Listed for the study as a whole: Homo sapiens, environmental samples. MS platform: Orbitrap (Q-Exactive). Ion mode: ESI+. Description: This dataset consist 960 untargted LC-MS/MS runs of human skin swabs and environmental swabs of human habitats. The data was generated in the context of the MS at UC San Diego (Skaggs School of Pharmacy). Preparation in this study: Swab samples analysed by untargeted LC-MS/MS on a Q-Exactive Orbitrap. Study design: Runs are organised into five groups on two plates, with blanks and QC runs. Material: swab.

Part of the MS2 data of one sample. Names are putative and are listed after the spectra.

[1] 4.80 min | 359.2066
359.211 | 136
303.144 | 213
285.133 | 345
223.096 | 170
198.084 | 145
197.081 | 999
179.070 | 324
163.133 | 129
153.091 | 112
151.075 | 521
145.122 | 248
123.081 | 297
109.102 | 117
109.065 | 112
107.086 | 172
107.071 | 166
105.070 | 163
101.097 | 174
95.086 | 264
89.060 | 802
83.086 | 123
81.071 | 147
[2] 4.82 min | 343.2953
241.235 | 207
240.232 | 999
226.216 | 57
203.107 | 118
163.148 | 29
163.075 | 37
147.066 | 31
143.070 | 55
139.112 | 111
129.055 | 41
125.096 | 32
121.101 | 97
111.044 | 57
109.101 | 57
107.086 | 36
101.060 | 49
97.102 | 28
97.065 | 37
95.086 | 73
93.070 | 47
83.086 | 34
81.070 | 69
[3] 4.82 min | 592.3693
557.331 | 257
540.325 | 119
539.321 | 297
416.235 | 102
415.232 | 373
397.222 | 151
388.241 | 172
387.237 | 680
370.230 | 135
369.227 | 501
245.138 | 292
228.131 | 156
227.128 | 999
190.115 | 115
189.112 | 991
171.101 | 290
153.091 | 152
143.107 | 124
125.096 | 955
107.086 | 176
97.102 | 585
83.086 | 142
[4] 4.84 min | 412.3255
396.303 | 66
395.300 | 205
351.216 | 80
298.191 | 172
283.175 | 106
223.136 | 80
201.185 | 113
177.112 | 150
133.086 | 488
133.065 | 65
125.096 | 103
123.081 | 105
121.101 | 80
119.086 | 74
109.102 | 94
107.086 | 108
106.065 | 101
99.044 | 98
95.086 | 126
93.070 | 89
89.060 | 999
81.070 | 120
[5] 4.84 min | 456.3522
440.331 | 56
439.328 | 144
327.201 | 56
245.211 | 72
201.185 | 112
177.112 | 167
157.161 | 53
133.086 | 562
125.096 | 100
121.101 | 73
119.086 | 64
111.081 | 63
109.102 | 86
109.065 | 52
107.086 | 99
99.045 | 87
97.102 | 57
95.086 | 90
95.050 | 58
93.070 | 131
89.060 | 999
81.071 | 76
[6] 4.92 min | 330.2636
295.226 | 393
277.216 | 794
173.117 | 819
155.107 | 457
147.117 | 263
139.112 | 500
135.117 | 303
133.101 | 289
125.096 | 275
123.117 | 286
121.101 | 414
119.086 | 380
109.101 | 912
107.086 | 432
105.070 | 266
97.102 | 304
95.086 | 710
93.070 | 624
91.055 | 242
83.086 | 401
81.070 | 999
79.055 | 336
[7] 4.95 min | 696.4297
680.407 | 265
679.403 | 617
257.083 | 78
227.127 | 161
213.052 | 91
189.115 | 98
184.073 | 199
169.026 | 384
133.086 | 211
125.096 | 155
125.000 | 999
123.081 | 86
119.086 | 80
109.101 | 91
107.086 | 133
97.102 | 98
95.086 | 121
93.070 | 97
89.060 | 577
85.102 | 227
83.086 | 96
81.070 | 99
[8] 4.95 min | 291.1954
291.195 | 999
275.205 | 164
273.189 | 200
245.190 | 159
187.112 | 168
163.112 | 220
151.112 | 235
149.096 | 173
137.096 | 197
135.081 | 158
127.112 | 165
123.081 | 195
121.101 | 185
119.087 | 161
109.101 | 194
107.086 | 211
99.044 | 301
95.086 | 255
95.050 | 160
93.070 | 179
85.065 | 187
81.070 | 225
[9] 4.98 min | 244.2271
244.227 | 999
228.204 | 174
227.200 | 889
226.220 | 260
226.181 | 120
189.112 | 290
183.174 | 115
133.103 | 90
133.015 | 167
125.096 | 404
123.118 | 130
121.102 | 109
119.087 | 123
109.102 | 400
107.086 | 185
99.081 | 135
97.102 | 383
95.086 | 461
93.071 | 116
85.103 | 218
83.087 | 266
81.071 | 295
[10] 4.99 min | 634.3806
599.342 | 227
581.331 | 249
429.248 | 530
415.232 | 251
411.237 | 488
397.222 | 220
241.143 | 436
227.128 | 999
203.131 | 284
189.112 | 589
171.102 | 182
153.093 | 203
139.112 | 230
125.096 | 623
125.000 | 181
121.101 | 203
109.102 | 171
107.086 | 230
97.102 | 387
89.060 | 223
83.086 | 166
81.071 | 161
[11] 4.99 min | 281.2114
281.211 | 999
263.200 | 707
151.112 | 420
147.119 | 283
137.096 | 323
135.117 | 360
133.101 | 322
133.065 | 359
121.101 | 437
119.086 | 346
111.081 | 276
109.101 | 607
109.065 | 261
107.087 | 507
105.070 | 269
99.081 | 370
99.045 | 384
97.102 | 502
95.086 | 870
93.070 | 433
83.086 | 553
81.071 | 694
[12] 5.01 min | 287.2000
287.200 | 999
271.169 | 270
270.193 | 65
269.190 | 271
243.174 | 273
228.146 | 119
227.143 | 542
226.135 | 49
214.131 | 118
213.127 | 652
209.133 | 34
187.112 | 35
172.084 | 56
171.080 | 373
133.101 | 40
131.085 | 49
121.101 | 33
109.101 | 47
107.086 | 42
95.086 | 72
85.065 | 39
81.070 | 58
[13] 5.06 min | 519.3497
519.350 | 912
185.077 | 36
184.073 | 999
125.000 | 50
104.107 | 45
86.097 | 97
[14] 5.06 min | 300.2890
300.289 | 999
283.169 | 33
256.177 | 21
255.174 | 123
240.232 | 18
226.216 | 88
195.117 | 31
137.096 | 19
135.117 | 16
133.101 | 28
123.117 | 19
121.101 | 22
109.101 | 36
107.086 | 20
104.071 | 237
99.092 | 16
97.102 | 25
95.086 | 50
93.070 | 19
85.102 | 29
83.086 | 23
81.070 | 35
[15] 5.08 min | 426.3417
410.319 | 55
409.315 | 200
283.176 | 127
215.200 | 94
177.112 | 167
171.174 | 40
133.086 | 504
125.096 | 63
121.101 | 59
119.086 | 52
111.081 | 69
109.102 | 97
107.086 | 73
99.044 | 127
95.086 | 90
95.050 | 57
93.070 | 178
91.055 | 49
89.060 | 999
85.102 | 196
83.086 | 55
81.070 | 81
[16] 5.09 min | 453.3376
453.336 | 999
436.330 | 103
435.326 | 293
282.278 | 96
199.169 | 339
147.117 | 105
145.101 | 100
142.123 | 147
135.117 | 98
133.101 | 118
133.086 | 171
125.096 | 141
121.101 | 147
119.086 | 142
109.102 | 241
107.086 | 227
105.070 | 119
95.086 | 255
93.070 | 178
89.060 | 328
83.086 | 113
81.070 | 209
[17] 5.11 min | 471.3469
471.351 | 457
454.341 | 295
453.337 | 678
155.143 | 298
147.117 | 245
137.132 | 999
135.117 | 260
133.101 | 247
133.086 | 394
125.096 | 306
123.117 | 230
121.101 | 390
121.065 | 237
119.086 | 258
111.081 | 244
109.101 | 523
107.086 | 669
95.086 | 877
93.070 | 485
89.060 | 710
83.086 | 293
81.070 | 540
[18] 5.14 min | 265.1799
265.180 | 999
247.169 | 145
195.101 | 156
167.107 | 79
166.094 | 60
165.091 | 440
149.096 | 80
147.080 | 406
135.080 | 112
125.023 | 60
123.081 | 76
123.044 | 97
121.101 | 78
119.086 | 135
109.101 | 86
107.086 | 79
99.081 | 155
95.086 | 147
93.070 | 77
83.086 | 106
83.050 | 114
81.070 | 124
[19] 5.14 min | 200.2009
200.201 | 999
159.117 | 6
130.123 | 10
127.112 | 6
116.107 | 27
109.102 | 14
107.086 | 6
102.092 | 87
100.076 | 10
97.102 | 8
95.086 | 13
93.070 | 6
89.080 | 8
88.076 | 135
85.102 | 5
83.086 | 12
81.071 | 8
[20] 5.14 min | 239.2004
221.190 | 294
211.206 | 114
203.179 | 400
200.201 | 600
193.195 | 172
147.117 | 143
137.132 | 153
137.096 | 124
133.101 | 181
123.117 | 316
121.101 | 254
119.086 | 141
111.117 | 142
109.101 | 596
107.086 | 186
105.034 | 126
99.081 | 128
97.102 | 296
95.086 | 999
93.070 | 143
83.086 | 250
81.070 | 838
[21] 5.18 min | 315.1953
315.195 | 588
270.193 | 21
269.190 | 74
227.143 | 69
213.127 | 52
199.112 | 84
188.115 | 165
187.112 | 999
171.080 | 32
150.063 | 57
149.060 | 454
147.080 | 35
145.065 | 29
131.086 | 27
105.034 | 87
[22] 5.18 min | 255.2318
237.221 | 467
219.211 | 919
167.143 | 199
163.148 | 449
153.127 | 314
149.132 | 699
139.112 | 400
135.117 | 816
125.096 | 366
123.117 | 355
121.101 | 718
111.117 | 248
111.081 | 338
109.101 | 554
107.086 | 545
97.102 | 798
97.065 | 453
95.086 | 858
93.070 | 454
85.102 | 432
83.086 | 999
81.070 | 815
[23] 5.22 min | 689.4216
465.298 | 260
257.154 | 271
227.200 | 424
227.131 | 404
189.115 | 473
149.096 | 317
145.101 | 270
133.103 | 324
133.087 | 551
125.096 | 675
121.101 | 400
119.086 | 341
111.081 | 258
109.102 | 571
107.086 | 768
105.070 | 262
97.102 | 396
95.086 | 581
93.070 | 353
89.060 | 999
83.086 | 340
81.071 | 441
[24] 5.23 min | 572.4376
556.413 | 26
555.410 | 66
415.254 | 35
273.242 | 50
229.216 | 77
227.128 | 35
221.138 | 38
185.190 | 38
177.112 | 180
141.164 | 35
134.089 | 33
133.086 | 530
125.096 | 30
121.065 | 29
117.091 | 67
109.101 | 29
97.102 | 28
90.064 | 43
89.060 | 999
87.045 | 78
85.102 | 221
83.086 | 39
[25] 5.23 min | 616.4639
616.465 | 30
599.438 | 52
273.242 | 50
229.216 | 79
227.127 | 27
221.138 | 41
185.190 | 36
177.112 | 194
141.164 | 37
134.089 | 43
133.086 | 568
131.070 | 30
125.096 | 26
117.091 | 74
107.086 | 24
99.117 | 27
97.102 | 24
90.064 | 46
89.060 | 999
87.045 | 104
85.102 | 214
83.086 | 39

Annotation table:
1 (359.2066): C18H31O7+; most likely C18H30O7 as [M+H]+. No structure assigned. (p = 0.93).
Annotated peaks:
81.071: C6H9+
83.086: C6H11+
89.060: C4H9O2+
95.086: C7H11+
101.097: C6H13O+
105.070: C8H9+
107.071: C4H11O3+
107.086: C8H11+
109.065: C7H9O+
109.102: C8H13+
145.122: C8H17O2+
151.075: C9H11O2+
153.091: C9H13O2+
163.133: C8H19O3+
179.070: C10H11O3+
197.081: C10H13O4+
285.133: C14H21O6+ loss of C4H10O
303.144: C14H23O7+ loss of C4H8
359.211: C18H31O7+ precursor
2 (343.2953): Ion formula C19H39N2O3+; adduct and structure open.
Annotated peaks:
81.070: C6H9+
93.070: C7H9+
95.086: C7H11+
101.060: C5H9O2+
109.101: C8H13+
111.044: C6H7O2+
121.101: C9H13+
129.055: C6H9O3+
139.112: C9H15O+
143.070: C7H11O3+
226.216: C14H28NO+
240.232: C15H30NO+
3 (592.3693): C29H54NO11+; most likely C29H50O11 as [M+NH4]+. No structure assigned. (p = 1.00).
Annotated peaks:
83.086: C6H11+
97.102: C7H13+
107.086: C8H11+
143.107: C8H15O2+
153.091: C9H13O2+
171.101: C9H15O3+
189.112: C9H17O4+
227.128: C12H19O4+
245.138: C12H21O5+
369.227: C20H33O6+
387.237: C20H35O7+
415.232: C21H35O8+
539.321: C29H47O9+ loss of 2 H2O + NH3
557.331: C29H49O10+ loss of H2O + NH3
4 (412.3255): C20H46NO7+; most likely C20H42O7 as [M+NH4]+. No structure assigned. Likely class: Organooxygen compounds. (p = 0.94).
Ranked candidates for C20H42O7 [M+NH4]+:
CCCCCCCCOCCOCCOCCOCCOCCOCCO, p=0.38
CCCCC(CC)COCCOCCOCCOCCOCCOCCO, p=0.04
something else, p=0.58
Annotated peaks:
81.070: C6H9+
89.060: C4H9O2+
93.070: C7H9+
95.086: C7H11+
99.044: C5H7O2+
107.086: C8H11+
109.102: C8H13+
119.086: C9H11+
121.101: C9H13+
133.065: C9H9O+
133.086: C6H13O3+
177.112: C8H17O4+
201.185: C12H25O2+
283.175: C12H27O7+
395.300: C20H43O7+ loss of NH3
5 (456.3522): C22H50NO8+; most likely C22H46O8 as [M+NH4]+. No structure assigned. Likely class: Organooxygen compounds.
Ranked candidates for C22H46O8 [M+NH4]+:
CCCCCCCCOCCOCCOCCOCCOCCOCCOCCO, p=0.50
CCCCC(CC)COCCOCCOCCOCCOCCOCCOCCO, p=0.07
something else, p=0.43
Annotated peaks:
81.071: C6H9+
89.060: C4H9O2+
93.070: C7H9+
95.050: C6H7O+
95.086: C7H11+
97.102: C7H13+
99.045: C5H7O2+
107.086: C8H11+
109.065: C7H9O+
109.102: C8H13+
111.081: C7H11O+
119.086: C9H11+
121.101: C9H13+
133.086: C6H13O3+
177.112: C8H17O4+
201.185: C12H25O2+
245.211: C14H29O3+
327.201: C14H31O8+
439.328: C22H47O8+ loss of NH3
6 (330.2636): C18H36NO4+; most likely C18H32O4 as [M+NH4]+. No structure assigned.
Annotated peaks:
79.055: C6H7+
81.070: C6H9+
83.086: C6H11+
91.055: C7H7+
93.070: C7H9+
95.086: C7H11+
97.102: C7H13+
105.070: C8H9+
107.086: C8H11+
109.101: C8H13+
119.086: C9H11+
121.101: C9H13+
123.117: C9H15+
133.101: C10H13+
135.117: C10H15+
139.112: C9H15O+
147.117: C11H15+
155.107: C9H15O2+
173.117: C9H17O3+
277.216: C18H29O2+ loss of 2 H2O + NH3
295.226: C18H31O3+ loss of H2O + NH3
7 (696.4297): Formula C35H63NO11 ([M+Na]+), rings plus double bonds: 5. No structure assigned.
Annotated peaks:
81.070: C6H9+
83.086: C6H11+
85.102: C6H13+
89.060: C4H9O2+
93.070: C7H9+
95.086: C7H11+
97.102: C7H13+
107.086: C8H11+
109.101: C8H13+
119.086: C9H11+
133.086: C6H13O3+
184.073: C10H11NNaO+
227.127: C12H19O4+
679.403: C35H60NaO11+ loss of NH3
8 (291.1954): Ion formula C18H27O3+; adduct and structure open.
Annotated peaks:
81.070: C6H9+
85.065: C5H9O+
93.070: C7H9+
95.050: C6H7O+
95.086: C7H11+
99.044: C5H7O2+
107.086: C8H11+
109.101: C8H13+
121.101: C9H13+
127.112: C8H15O+
137.096: C9H13O+
149.096: C10H13O+
151.112: C10H15O+
163.112: C11H15O+
187.112: C13H15O+
245.190: C17H25O+ loss of CH2O2
291.195: C18H27O3+ precursor
9 (244.2271): Ion formula C14H30NO2+; adduct and structure open. Likely class: Organonitrogen compounds.
Annotated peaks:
81.071: C6H9+
95.086: C7H11+
97.102: C7H13+
99.081: C6H11O+
107.086: C8H11+
109.102: C8H13+
121.102: C9H13+
183.174: C12H23O+ loss of C2H7NO
227.200: C14H27O2+ loss of NH3
244.227: C14H30NO2+ precursor
10 (634.3806): Ion formula C31H56NO12+; adduct and structure open. (p = 0.99).
Annotated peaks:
81.071: C6H9+
83.086: C6H11+
89.060: C4H9O2+
97.102: C7H13+
107.086: C8H11+
109.102: C8H13+
121.101: C9H13+
139.112: C9H15O+
171.102: C9H15O3+
189.112: C9H17O4+
203.131: C13H17NO+•
227.128: C12H19O4+
241.143: C13H21O4+
397.222: C21H33O7+
411.237: C22H35O7+
415.232: C21H35O8+
429.248: C22H37O8+
581.331: C31H49O10+ loss of 2 H2O + NH3
599.342: C31H51O11+ loss of H2O + NH3
11 (281.2114): C17H29O3+; most likely C17H28O3 as [M+H]+. No structure assigned. (p = 0.97).
Annotated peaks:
81.071: C6H9+
83.086: C6H11+
93.070: C7H9+
95.086: C7H11+
97.102: C7H13+
99.045: C5H7O2+
99.081: C6H11O+
105.070: C8H9+
109.065: C7H9O+
109.101: C8H13+
111.081: C7H11O+
119.086: C9H11+
121.101: C9H13+
133.065: C9H9O+
133.101: C10H13+
135.117: C10H15+
137.096: C9H13O+
151.112: C10H15O+
263.200: C17H27O2+ loss of H2O
281.211: C17H29O3+ precursor
12 (287.2000): Ion formula C19H27O2+; adduct and structure open.
Annotated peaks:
81.070: C6H9+
85.065: C5H9O+
95.086: C7H11+
107.086: C8H11+
109.101: C8H13+
121.101: C9H13+
131.085: C10H11+
133.101: C10H13+
171.080: C12H11O+
187.112: C13H15O+
209.133: C16H17+ loss of C3H10O2
213.127: C15H17O+ loss of C4H10O
227.143: C16H19O+ loss of C3H8O
243.174: C17H23O+ loss of C2H4O
269.190: C19H25O+ loss of H2O
271.169: C18H23O2+ loss of CH4
287.200: C19H27O2+ precursor
13 (519.3497): Unknown.
14 (300.2890): Ion formula C18H38NO2+; adduct and structure open.
Annotated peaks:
81.070: C6H9+
83.086: C6H11+
85.102: C6H13+
93.070: C7H9+
95.086: C7H11+
97.102: C7H13+
104.071: C4H10NO2+
107.086: C8H11+
109.101: C8H13+
121.101: C9H13+
123.117: C9H15+
133.101: C10H13+
135.117: C10H15+
137.096: C9H13O+
226.216: C14H28NO+ loss of C4H10O
240.232: C15H30NO+ loss of C3H8O
300.289: C18H38NO2+ precursor
15 (426.3417): C21H48NO7+; most likely C21H44O7 as [M+NH4]+. No structure assigned. Likely class: Organooxygen compounds.
Ranked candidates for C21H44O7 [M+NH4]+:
CCCCCCCCCOCCOCCOCCOCCOCCOCCO, p=0.49
something else, p=0.51
Annotated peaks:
81.070: C6H9+
83.086: C6H11+
85.102: C6H13+
89.060: C4H9O2+
91.055: C7H7+
93.070: C7H9+
95.050: C6H7O+
95.086: C7H11+
99.044: C5H7O2+
107.086: C8H11+
109.102: C8H13+
111.081: C7H11O+
119.086: C9H11+
121.101: C9H13+
133.086: C6H13O3+
171.174: C11H23O+
177.112: C8H17O4+
215.200: C13H27O2+
283.176: C12H27O7+
409.315: C21H45O7+ loss of NH3
16 (453.3376): Ion formula C30H45O3+; adduct and structure open. (p = 0.98).
Annotated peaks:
81.070: C6H9+
83.086: C6H11+
93.070: C7H9+
95.086: C7H11+
105.070: C8H9+
107.086: C8H11+
109.102: C8H13+
119.086: C9H11+
121.101: C9H13+
133.101: C10H13+
135.117: C10H15+
145.101: C11H13+
147.117: C11H15+
199.169: C12H23O2+
435.326: C30H43O2+ loss of H2O
453.336: C30H45O3+ precursor
17 (471.3469): C30H47O4+; most likely C30H46O4 as [M+H]+. No structure assigned. (p = 0.88).
Annotated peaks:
81.070: C6H9+
83.086: C6H11+
93.070: C7H9+
95.086: C7H11+
107.086: C8H11+
109.101: C8H13+
111.081: C7H11O+
119.086: C9H11+
121.065: C8H9O+
121.101: C9H13+
123.117: C9H15+
133.101: C10H13+
135.117: C10H15+
137.132: C10H17+
147.117: C11H15+
155.143: C10H19O+
453.337: C30H45O3+ loss of H2O
471.351: C30H47O4+ precursor
18 (265.1799): Ion formula C16H25O3+; adduct and structure open.
Annotated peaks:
81.070: C6H9+
83.050: C5H7O+
83.086: C6H11+
93.070: C7H9+
95.086: C7H11+
99.081: C6H11O+
107.086: C8H11+
109.101: C8H13+
119.086: C9H11+
121.101: C9H13+
123.044: C7H7O2+
125.023: C6H5O3+
147.080: C10H11O+
149.096: C10H13O+
165.091: C10H13O2+
167.107: C10H15O2+ loss of C6H10O
195.101: C11H15O3+ loss of C5H10
247.169: C16H23O2+ loss of H2O
265.180: C16H25O3+ precursor
19 (200.2009): Ion formula C12H26NO+; adduct and structure open.
Annotated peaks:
81.071: C6H9+
83.086: C6H11+
88.076: C4H10NO+
93.070: C7H9+
95.086: C7H11+
97.102: C7H13+
100.076: C5H10NO+
102.092: C5H12NO+ loss of C7H14
107.086: C8H11+ loss of C4H15NO
109.102: C8H13+ loss of C4H13NO
116.107: C6H14NO+ loss of C6H12
127.112: C8H15O+ loss of C4H11N
130.123: C7H16NO+ loss of C5H10
200.201: C12H26NO+ precursor
20 (239.2004): Ion formula C15H27O2+; adduct and structure open. (p = 1.00).
Annotated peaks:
81.070: C6H9+
83.086: C6H11+
93.070: C7H9+
95.086: C7H11+
97.102: C7H13+
99.081: C6H11O+
107.086: C8H11+
109.101: C8H13+
111.117: C8H15+
119.086: C9H11+
121.101: C9H13+
123.117: C9H15+
137.096: C9H13O+
137.132: C10H17+
193.195: C14H25+ loss of CH2O2
203.179: C15H23+ loss of 2 H2O
211.206: C14H27O+ loss of CO
221.190: C15H25O+ loss of H2O
21 (315.1953): C20H26O3, [M+H]+: 1,4a-dimethyl-9-oxo-7-propan-2-yl-3,4,10,10a-tetrahydro-2H-phenanthrene-1-carboxylic acid or an isomer (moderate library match). CC(C)c1ccc2c(c1)C(=O)CC1C(C)(C(=O)O)CCCC21C. (Lipids and lipid-like molecules / Prenol lipids).
Annotated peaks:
131.086: C10H11+
145.065: C10H9O+
147.080: C10H11O+
171.080: C12H11O+
187.112: C13H15O+
199.112: C14H15O+
213.127: C15H17O+
227.143: C16H19O+ loss of C4H8O2
269.190: C19H25O+ loss of CH2O2
315.195: C20H27O3+ precursor
22 (255.2318): Ion formula C16H31O2+; adduct and structure open. Likely class: Fatty Acyls.
Annotated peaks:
81.070: C6H9+
83.086: C6H11+
85.102: C6H13+
93.070: C7H9+
95.086: C7H11+
97.065: C6H9O+
97.102: C7H13+
107.086: C8H11+
109.101: C8H13+
111.081: C7H11O+
111.117: C8H15+
121.101: C9H13+
123.117: C9H15+
135.117: C10H15+
139.112: C9H15O+
153.127: C10H17O+
167.143: C11H19O+ loss of C5H12O
219.211: C16H27+ loss of 2 H2O
237.221: C16H29O+ loss of H2O
23 (689.4216): Ion formula C34H61N2O12+; adduct and structure open. This ion alone may not settle the call.
Annotated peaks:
81.071: C6H9+
83.086: C6H11+
89.060: C4H9O2+
93.070: C7H9+
95.086: C7H11+
97.102: C7H13+
105.070: C8H9+
107.086: C8H11+
109.102: C8H13+
111.081: C7H11O+
119.086: C9H11+
121.101: C9H13+
145.101: C11H13+
149.096: C10H13O+
189.115: C12H15NO+•
227.131: C15H17NO+•
227.200: C14H27O2+
257.154: C17H21O2+
465.298: C25H41N2O6+
24 (572.4376): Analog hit: Polidocanol | CCCCCCCCCCCCOCCOCCOCCOCCOCCOCCOCCOCCOCCO | [M+NH4]+ | delta -28.0313 | -C2H4. 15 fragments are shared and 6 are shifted. Likely C28H58O10, observed as [M+NH4]+. Suggests C2H4 fewer (chain two carbons shorter). The scaffold is a hypothesis.
Annotated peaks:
83.086: C6H11+
85.102: C6H13+
87.045: C4H7O2+
89.060: C4H9O2+
97.102: C7H13+
117.091: C6H13O2+
133.086: C6H13O3+
141.164: C10H21+
177.112: C8H17O4+
185.190: C12H25O+
221.138: C10H21O5+
229.216: C14H29O2+
273.242: C16H33O3+
415.254: C18H39O10+
555.410: C28H59O10+ loss of NH3
25 (616.4639): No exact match. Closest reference: Polidocanol, CCCCCCCCCCCCOCCOCCOCCOCCOCCOCCOCCOCCOCCO ([M+NH4]+ 600.4681), shifted by +15.9949 (+O). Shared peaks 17, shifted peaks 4. Formula C30H62O11, [M+NH4]+. The link is tentative.
Annotated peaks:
83.086: C6H11+
85.102: C6H13+
87.045: C4H7O2+
89.060: C4H9O2+
97.102: C7H13+
99.117: C7H15+
117.091: C6H13O2+
131.070: C6H11O3+
133.086: C6H13O3+
177.112: C8H17O4+
185.190: C12H25O+
221.138: C10H21O5+
229.216: C14H29O2+
273.242: C16H33O3+
599.438: C30H63O11+ loss of NH3
616.465: C30H66NO11+ precursor
